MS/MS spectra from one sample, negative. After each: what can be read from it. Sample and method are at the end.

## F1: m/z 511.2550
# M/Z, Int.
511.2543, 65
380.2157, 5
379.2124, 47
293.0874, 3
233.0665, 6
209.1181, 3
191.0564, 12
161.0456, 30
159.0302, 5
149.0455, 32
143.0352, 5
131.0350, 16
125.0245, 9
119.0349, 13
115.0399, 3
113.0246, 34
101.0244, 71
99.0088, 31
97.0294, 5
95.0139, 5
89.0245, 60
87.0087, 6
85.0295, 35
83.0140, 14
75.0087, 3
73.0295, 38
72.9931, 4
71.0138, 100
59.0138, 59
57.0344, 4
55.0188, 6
C26H39O10-; most likely C26H40O10 as [M-H]-. No structure assigned. CE 27.5.
Peak formulas, by exact mass: 55.0188 C3H3O-; 59.0138 C2H3O2-; 71.0138 C3H3O2-; 73.0295 C3H5O2-; 83.0140 C4H3O2-; 85.0295 C4H5O2-; 87.0087 C3H3O3-; 89.0245 C3H5O3-; 95.0139 C5H3O2-; 97.0294 C5H5O2-; 99.0088 C4H3O3-; 101.0244 C4H5O3-; 113.0246 C5H5O3-; 119.0349 C4H7O4-; 125.0245 C6H5O3-; 131.0350 C5H7O4-; 143.0352 C6H7O4-; 149.0455 C5H9O5-; 159.0302 C6H7O5-; 161.0456 C6H9O5-; 191.0564 C7H11O6-; 233.0665 C9H13O7-; 379.2124 C21H31O6- loss of C5H8O4; 511.2543 precursor

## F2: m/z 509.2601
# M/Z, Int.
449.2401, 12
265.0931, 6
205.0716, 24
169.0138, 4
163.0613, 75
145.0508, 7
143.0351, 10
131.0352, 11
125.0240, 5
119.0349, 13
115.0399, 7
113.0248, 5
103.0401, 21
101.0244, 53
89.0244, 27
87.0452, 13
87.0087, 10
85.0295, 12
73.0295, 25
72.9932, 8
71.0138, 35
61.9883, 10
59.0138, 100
Ion formula C23H41O12-; adduct and structure open. Class: Fatty Acyls. CE 27.5.
Peak formulas, by exact mass: 59.0138 C2H3O2-; 71.0138 C3H3O2-; 72.9932 C2HO3-; 73.0295 C3H5O2-; 85.0295 C4H5O2-; 87.0087 C3H3O3-; 87.0452 C4H7O2-; 89.0244 C3H5O3-; 101.0244 C4H5O3-; 103.0401 C4H7O3-; 113.0248 C5H5O3-; 115.0399 C5H7O3-; 119.0349 C4H7O4-; 125.0240 C6H5O3-; 131.0352 C5H7O4-; 143.0351 C6H7O4-; 145.0508 C6H9O4-; 163.0613 C6H11O5-; 205.0716 C8H13O6-; 265.0931 C10H17O8-; 449.2401 C21H37O10- loss of C2H4O2

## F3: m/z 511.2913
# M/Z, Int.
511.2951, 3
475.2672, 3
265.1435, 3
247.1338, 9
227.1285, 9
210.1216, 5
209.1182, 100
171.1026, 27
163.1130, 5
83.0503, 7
C27H43O9-; most likely C27H44O9 as [M-H]-. No structure assigned. CE 27.5.
Peak formulas, by exact mass: 83.0503 C5H7O-; 163.1130 C11H15O-; 171.1026 C9H15O3-; 209.1182 C12H17O3-; 227.1285 C12H19O4-; 247.1338 C15H19O3-; 511.2951 precursor

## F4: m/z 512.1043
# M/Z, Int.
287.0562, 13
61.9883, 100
Precursor ion composition C21H22NO14-; no structure assigned. CE 27.5.
Peak formulas, by exact mass: 287.0562 C15H11O6-

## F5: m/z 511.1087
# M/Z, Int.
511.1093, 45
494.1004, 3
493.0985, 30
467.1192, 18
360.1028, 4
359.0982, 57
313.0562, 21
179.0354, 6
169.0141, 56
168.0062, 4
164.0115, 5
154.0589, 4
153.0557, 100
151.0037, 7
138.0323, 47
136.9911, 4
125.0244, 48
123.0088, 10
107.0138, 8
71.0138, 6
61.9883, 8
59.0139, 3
C22H23O14-; most likely C22H24O14 as [M-H]-. No structure assigned. CE 27.5.
Peak formulas, by exact mass: 71.0138 C3H3O2-; 125.0244 C6H5O3-; 138.0323 C7H6O3-•; 153.0557 C8H9O3-; 169.0141 C7H5O5-; 179.0354 C9H7O4-; 313.0562 C13H13O9- loss of C9H10O5; 359.0982 C15H19O10- loss of C7H4O4; 467.1192 C21H23O12- loss of CO2; 493.0985 C22H21O13- loss of H2O; 511.1093 precursor

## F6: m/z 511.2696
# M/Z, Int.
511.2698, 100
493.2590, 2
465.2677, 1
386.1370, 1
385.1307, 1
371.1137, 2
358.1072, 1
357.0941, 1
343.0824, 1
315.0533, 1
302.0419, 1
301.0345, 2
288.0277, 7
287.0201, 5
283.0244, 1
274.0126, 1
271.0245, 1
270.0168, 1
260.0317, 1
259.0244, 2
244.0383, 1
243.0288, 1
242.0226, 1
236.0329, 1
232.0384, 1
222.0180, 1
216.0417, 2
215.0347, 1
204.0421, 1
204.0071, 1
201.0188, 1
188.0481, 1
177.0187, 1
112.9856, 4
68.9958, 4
No annotation. CE 27.5.

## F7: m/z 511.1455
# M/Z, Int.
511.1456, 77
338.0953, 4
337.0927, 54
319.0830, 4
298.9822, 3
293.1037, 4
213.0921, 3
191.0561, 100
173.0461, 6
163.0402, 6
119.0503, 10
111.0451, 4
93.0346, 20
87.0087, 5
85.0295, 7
C23H27O13-; most likely C23H28O13 as [M-H]-. No structure assigned. CE 27.5.
Peak formulas, by exact mass: 85.0295 C4H5O2-; 87.0087 C3H3O3-; 93.0346 C6H5O-; 111.0451 C6H7O2-; 119.0503 C8H7O-; 163.0402 C9H7O3-; 173.0461 C7H9O5-; 191.0561 C7H11O6-; 293.1037 C15H17O6-; 319.0830 C16H15O7- loss of C7H12O6; 337.0927 C16H17O8- loss of C7H10O5; 511.1456 precursor

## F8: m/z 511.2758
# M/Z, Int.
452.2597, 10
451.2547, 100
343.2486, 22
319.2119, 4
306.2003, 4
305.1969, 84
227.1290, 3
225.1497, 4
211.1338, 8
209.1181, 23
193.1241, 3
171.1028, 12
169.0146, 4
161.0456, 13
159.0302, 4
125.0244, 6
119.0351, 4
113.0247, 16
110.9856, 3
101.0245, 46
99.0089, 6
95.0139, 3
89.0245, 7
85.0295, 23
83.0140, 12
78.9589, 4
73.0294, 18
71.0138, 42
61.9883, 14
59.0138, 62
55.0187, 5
Ion formula C23H43O12-; adduct and structure open. Class: Fatty Acyls. CE 27.5.
Peak formulas, by exact mass: 55.0187 C3H3O-; 59.0138 C2H3O2-; 71.0138 C3H3O2-; 73.0294 C3H5O2-; 83.0140 C4H3O2-; 85.0295 C4H5O2-; 89.0245 C3H5O3-; 99.0089 C4H3O3-; 101.0245 C4H5O3-; 113.0247 C5H5O3-; 125.0244 C6H5O3-; 161.0456 C6H9O5-; 169.0146 C7H5O5-; 171.1028 C9H15O3-; 209.1181 C12H17O3-; 211.1338 C12H19O3-; 305.1969 C15H29O6-; 343.2486 C19H35O5- loss of C4H8O7; 451.2547 C21H39O10- loss of C2H4O2

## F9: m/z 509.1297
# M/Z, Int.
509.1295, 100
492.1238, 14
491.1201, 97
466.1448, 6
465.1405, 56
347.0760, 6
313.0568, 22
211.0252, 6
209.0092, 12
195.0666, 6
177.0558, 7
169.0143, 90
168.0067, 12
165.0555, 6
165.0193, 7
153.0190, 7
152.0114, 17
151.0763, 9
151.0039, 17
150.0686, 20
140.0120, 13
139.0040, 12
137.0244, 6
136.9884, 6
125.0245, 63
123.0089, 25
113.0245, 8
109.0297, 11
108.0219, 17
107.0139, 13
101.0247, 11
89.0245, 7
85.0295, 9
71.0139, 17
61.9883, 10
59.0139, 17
Ion formula C23H25O13-; adduct and structure open. CE 27.5.
Peak formulas, by exact mass: 59.0139 C2H3O2-; 71.0139 C3H3O2-; 85.0295 C4H5O2-; 89.0245 C3H5O3-; 101.0247 C4H5O3-; 108.0219 C6H4O2-•; 109.0297 C6H5O2-; 113.0245 C5H5O3-; 125.0245 C6H5O3-; 137.0244 C7H5O3-; 140.0120 C6H4O4-•; 150.0686 C9H10O2-•; 151.0763 C9H11O2-; 152.0114 C7H4O4-•; 153.0190 C7H5O4-; 165.0193 C8H5O4-; 165.0555 C9H9O3-; 168.0067 C7H4O5-•; 169.0143 C7H5O5-; 177.0558 C10H9O3-; 195.0666 C10H11O4-; 209.0092 C9H5O6-; 211.0252 C9H7O6-; 313.0568 C13H13O9- loss of C10H12O4; 465.1405 C22H25O11- loss of CO2; 491.1201 C23H23O12- loss of H2O; 509.1295 precursor

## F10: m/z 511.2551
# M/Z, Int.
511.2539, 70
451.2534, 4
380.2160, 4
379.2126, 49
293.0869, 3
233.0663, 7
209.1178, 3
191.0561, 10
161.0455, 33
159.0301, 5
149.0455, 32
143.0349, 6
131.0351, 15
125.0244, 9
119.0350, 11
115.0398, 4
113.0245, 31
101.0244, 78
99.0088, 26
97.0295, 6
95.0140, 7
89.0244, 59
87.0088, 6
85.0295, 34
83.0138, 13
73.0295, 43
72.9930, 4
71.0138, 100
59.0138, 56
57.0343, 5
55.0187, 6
C26H39O10-; most likely C26H40O10 as [M-H]-. No structure assigned. CE 27.5.
Peak formulas, by exact mass: 55.0187 C3H3O-; 57.0343 C3H5O-; 59.0138 C2H3O2-; 71.0138 C3H3O2-; 73.0295 C3H5O2-; 83.0138 C4H3O2-; 85.0295 C4H5O2-; 87.0088 C3H3O3-; 89.0244 C3H5O3-; 95.0140 C5H3O2-; 97.0295 C5H5O2-; 99.0088 C4H3O3-; 101.0244 C4H5O3-; 113.0245 C5H5O3-; 119.0350 C4H7O4-; 125.0244 C6H5O3-; 131.0351 C5H7O4-; 143.0349 C6H7O4-; 149.0455 C5H9O5-; 159.0301 C6H7O5-; 161.0455 C6H9O5-; 191.0561 C7H11O6-; 233.0663 C9H13O7-; 379.2126 C21H31O6- loss of C5H8O4; 511.2539 precursor

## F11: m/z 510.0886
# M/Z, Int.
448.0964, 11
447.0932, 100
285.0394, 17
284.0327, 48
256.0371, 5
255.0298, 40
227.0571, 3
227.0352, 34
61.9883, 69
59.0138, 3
Unassigned. CE 27.5.

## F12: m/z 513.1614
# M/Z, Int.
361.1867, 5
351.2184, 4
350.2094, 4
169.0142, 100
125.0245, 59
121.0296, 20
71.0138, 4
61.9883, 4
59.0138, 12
C23H29O13-; most likely C23H30O13 as [M-H]-. No structure assigned. CE 27.5.
Peak formulas, by exact mass: 59.0138 C2H3O2-; 71.0138 C3H3O2-; 121.0296 C7H5O2-; 125.0245 C6H5O3-; 169.0142 C7H5O5-

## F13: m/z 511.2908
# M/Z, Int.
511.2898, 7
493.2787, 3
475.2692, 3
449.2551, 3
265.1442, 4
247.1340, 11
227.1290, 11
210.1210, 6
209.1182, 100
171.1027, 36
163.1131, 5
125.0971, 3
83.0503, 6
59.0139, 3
C27H43O9-; most likely C27H44O9 as [M-H]-. No structure assigned. Class: Fatty Acyls. CE 27.5.
Peak formulas, by exact mass: 83.0503 C5H7O-; 163.1131 C11H15O-; 171.1027 C9H15O3-; 209.1182 C12H17O3-; 227.1290 C12H19O4-; 247.1340 C15H19O3-; 265.1442 C15H21O4-; 511.2898 precursor

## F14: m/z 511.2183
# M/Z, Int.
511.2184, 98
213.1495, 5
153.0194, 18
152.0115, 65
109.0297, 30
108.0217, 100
C25H35O11-; most likely C25H36O11 as [M-H]-. No structure assigned. CE 27.5.
Peak formulas, by exact mass: 108.0217 C6H4O2-•; 109.0297 C6H5O2-; 152.0115 C7H4O4-•; 153.0194 C7H5O4-; 213.1495 C12H21O3-; 511.2184 precursor

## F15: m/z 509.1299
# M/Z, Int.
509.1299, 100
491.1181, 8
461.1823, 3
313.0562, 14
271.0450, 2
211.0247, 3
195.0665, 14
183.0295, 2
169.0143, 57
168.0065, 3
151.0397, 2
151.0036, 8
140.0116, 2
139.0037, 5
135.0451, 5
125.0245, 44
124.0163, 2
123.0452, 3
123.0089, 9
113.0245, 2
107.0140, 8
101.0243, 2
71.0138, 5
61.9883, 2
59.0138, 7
Ion formula C23H25O13-; adduct and structure open. CE 27.5.
Peak formulas, by exact mass: 59.0138 C2H3O2-; 71.0138 C3H3O2-; 123.0452 C7H7O2-; 125.0245 C6H5O3-; 135.0451 C8H7O2-; 169.0143 C7H5O5-; 183.0295 C8H7O5-; 195.0665 C10H11O4-; 211.0247 C9H7O6-; 313.0562 C13H13O9- loss of C10H12O4; 509.1299 precursor

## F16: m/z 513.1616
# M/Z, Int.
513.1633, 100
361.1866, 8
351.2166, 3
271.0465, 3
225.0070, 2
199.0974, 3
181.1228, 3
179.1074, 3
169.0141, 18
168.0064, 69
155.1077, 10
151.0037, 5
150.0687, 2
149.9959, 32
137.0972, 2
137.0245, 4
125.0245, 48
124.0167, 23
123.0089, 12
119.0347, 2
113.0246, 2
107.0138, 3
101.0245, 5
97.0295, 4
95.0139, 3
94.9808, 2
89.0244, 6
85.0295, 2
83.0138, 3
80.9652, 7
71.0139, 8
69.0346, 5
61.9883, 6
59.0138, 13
C23H29O13-; most likely C23H30O13 as [M-H]-. No structure assigned. CE 27.5.
Peak formulas, by exact mass: 59.0138 C2H3O2-; 69.0346 C4H5O-; 71.0139 C3H3O2-; 83.0138 C4H3O2-; 89.0244 C3H5O3-; 95.0139 C5H3O2-; 97.0295 C5H5O2-; 101.0245 C4H5O3-; 124.0167 C6H4O3-•; 125.0245 C6H5O3-; 137.0245 C7H5O3-; 155.1077 C9H15O2-; 168.0064 C7H4O5-•; 169.0141 C7H5O5-; 179.1074 C11H15O2-; 181.1228 C11H17O2-; 199.0974 C10H15O4-; 271.0465 C11H11O8-; 513.1633 precursor

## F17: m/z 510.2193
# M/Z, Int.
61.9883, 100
Level 4: C21H36NO13-. CE 27.5.

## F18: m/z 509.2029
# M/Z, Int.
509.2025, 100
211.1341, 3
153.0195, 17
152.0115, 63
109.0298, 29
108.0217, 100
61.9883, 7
Best ion formula, uncertain: C25H33O11-. CE 27.5.
Peak formulas, by exact mass: 108.0217 C6H4O2-•; 109.0298 C6H5O2-; 152.0115 C7H4O4-•; 153.0195 C7H5O4-; 509.2025 precursor

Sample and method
Study organism: Toxicodendron succedaneum
MS platform: Q Exactive
Project: Reference metabolome of Toxicodendron succedaneum, several tissues, redundant spectra removed
